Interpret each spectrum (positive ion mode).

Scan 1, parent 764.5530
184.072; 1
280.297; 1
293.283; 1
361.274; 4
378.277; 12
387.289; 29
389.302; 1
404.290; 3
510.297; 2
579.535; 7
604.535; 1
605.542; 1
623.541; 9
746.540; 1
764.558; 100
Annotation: Ion C44H79NO7P+, likely [M+H]+ of C44H78NO7P; structure open. Likely class: Glycerophospholipids. Retention time: 7.0 min.
Peak assignments: 764.558 precursor | 623.541 C42H71O3+ (C2H8NO4P lost) | 579.535 C37H71O4+ (C7H8NO3P lost) | 510.297 C27H45NO6P+ | 404.290 C21H43NO4P+ | 387.289 C25H39O3+ | 361.274 C23H37O3+

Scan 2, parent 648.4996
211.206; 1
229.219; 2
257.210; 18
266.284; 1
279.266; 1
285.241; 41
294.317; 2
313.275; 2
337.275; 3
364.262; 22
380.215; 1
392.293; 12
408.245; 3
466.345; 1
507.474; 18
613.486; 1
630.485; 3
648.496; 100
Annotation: Ion C35H71NO7P+, likely [M+H]+ of C35H70NO7P; structure open. Likely class: Glycerophospholipids. Retention time: 6.4 min.
Peak assignments: 648.496 precursor | 630.485 C35H69NO6P+ (H2O lost) | 507.474 C33H63O3+ (C2H8NO4P lost) | 392.293 C20H43NO4P+ | 364.262 C18H39NO4P+ | 337.275 C21H37O3+ | 285.241 C17H33O3+ | 257.210 C15H29O3+

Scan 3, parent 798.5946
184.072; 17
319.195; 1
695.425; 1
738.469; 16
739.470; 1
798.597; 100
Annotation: Ion C45H85NO8P+, likely [M+H]+ of C45H84NO8P; structure open. Likely class: Glycerophospholipids. Retention time: 6.7 min.
Peak assignments: 798.597 precursor | 184.072 C5H15NO4P+

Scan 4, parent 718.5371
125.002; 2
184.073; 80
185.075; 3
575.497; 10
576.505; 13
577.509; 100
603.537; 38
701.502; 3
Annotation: phosphatidylcholine; PC 31:1; C39H76NO8P; [M+H]+. Retention time: 6.4 min.
Peak assignments: 184.073 C5H15NO4P+

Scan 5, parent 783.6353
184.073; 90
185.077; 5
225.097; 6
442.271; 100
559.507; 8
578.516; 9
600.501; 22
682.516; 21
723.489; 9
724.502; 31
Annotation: Fragments are those of a sphingomyelin. Mass fits SM 40:3;O2, C45H87N2O6P, as [M+H]+. Only the total of carbons and double bonds is known. Retention time: 6.7 min.
Peak assignments: 682.516 C39H73NO6P+ (C6H15N lost) | 442.271 C23H41NO5P+ | 184.073 C5H15NO4P+

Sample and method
Species: Homo sapiens
Sample: material: plasma
Title: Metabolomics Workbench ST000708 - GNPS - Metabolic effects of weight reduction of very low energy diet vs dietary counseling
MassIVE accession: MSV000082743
